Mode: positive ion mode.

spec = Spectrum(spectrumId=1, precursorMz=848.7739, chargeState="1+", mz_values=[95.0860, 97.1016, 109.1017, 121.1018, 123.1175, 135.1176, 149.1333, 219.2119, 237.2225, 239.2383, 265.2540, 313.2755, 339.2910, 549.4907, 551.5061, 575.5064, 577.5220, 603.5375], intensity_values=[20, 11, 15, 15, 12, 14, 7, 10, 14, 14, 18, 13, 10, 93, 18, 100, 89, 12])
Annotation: [M+NH4]+ of TG 50:2, C53H98O6 (rule-based lipid annotation). Only the total of carbons and double bonds is known. Observed at 1673 s.
Fragment ions: 95.0860 C7H11+; 97.1016 C7H13+; 109.1017 C8H13+; 121.1018 C9H13+; 123.1175 C9H15+; 135.1176 C10H15+; 149.1333 C11H17+; 219.2119 C16H27+; 237.2225 C16H29O+; 239.2383 C16H31O+; 265.2540 C18H33O+; 313.2755 C19H37O3+; 339.2910 C21H39O3+; 549.4907 C35H65O4+; 551.5061 C35H67O4+; 575.5064 C37H67O4+; 577.5220 C37H69O4+; 603.5375 C39H71O4+

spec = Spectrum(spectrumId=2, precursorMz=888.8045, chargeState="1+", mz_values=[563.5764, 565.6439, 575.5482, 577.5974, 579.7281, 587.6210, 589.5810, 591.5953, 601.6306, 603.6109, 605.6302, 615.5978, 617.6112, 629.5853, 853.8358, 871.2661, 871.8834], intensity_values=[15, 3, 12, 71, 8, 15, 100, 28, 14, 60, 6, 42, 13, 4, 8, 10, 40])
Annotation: Composition C56H106NO6+; not identified further. Likely class: Glycerolipids. Observed at 1689 s.
Fragment ions: 601.6306 C42H81O+; 603.6109 C41H79O2+; 615.5978 C41H77NO2+•

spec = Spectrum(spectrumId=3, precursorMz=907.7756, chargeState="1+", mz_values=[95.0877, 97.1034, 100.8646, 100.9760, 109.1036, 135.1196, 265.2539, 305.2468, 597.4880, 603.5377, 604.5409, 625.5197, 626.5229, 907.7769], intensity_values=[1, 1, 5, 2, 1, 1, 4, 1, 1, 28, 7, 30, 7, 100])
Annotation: [M+Na]+ of C57H104O6. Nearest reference: TG 54:3; the fit is partial. Only the total of carbons and double bonds is known. Compound class: triacylglycerol. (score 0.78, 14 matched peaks). Observed at 1691 s.
Fragment ions: 265.2539 C18H33O+; 305.2468 C18H34NaO2+; 603.5377 C39H71O4+; 907.7769 precursor

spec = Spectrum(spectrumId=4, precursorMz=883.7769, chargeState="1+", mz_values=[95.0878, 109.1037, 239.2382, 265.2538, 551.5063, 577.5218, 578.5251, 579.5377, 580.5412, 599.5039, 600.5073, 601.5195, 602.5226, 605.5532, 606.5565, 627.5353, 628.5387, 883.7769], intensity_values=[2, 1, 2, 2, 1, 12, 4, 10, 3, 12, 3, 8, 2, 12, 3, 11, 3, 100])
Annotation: C55H104NaO6+; most likely C55H104O6 as [M+Na]+. No structure assigned. Likely class: Glycerolipids. Observed at 1722 s.
Fragment ions: 239.2382 C16H31O+; 265.2538 C18H33O+; 551.5063 C35H67O4+; 577.5218 C37H69O4+; 579.5377 C37H71O4+; 599.5039 C37H68NaO4+; 601.5195 C37H70NaO4+; 605.5532 C39H73O4+; 627.5353 C39H72NaO4+; 883.7769 precursor

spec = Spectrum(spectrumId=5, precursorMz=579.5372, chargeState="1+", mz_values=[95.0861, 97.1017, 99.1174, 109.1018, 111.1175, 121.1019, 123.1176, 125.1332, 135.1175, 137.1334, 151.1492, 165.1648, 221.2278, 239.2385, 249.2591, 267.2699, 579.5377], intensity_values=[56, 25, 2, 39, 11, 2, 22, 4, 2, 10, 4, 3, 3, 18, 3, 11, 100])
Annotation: Composition C37H71O4+; not identified further. Likely class: Glycerolipids. Observed at 1725 s.
Fragment ions: 95.0861 C7H11+; 97.1017 C7H13+; 109.1018 C8H13+; 111.1175 C8H15+; 123.1176 C9H15+; 125.1332 C9H17+; 137.1334 C10H17+; 151.1492 C11H19+; 165.1648 C12H21+; 221.2278 C16H29+; 239.2385 C16H31O+; 249.2591 C18H33+; 267.2699 C18H35O+; 579.5377 precursor

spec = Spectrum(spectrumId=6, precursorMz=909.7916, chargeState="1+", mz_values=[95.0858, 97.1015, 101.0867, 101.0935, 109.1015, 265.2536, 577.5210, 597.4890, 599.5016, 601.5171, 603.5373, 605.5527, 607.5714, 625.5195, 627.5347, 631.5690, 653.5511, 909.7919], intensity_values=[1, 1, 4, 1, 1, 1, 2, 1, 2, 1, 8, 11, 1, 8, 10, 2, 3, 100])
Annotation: C57H106NaO6+; most likely C57H106O6 as [M+Na]+. No structure assigned. Likely class: Glycerolipids. Observed at 1727 s.
Fragment ions: 95.0858 C7H11+; 97.1015 C7H13+; 109.1015 C8H13+; 265.2536 C18H33O+; 597.4890 C37H66NaO4+; 599.5016 C37H68NaO4+; 625.5195 C39H70NaO4+; 627.5347 C39H72NaO4+; 631.5690 C41H75O4+; 653.5511 C41H74NaO4+; 909.7919 precursor

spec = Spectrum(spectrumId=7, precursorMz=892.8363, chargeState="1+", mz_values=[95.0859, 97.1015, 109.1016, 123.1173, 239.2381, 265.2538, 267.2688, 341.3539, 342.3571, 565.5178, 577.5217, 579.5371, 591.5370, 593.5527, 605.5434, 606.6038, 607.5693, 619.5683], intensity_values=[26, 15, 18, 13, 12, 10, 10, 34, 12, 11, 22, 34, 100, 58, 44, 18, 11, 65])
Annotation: Lipid: TG 53:1 (C56H106O6, [M+NH4]+). Observed at 1734 s.
Fragment ions: 95.0859 C7H11+; 97.1015 C7H13+; 109.1016 C8H13+; 123.1173 C9H15+; 239.2381 C16H31O+; 265.2538 C18H33O+; 267.2688 C18H35O+; 577.5217 C37H69O4+; 579.5371 C37H71O4+; 591.5370 C38H71O4+; 593.5527 C38H73O4+; 607.5693 C39H75O4+; 619.5683 C40H75O4+

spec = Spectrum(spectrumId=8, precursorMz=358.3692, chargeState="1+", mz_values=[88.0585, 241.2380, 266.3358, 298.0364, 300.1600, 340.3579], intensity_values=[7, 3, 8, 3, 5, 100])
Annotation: Composition C22H48NO2+; not identified further. Observed at 1758 s.
Fragment ions: 340.3579 C22H46NO+

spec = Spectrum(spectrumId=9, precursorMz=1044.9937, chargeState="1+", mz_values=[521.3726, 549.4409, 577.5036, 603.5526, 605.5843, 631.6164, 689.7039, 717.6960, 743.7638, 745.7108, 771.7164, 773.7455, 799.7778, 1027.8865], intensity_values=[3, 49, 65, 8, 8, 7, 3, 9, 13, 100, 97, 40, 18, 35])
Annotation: Composition C67H130NO6+; not identified further. Likely class: Glycerolipids. Observed at 1857 s.
Fragment ions: 745.7108 C49H93O4+; 771.7164 C50H93NO4+•; 799.7778 C50H103O6+

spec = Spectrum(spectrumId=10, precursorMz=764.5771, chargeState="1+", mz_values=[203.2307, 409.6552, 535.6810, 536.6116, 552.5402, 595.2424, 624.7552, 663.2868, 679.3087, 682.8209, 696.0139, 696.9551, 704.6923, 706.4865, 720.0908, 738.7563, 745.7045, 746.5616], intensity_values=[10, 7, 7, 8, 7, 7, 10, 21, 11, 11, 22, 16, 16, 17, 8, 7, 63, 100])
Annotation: No annotation. Observed at 1897 s.

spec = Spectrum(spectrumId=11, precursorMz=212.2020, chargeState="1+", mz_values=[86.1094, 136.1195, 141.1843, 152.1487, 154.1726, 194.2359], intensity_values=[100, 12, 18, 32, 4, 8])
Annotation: Composition C13H26NO+; not identified further. Observed at 1898 s.

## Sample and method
Species: Homo sapiens
MS platform: LTQ Orbitrap Velos
Strain: HEK293T
Material: cells
Time: 48 h
Treatment: viral protein M plasmid
Data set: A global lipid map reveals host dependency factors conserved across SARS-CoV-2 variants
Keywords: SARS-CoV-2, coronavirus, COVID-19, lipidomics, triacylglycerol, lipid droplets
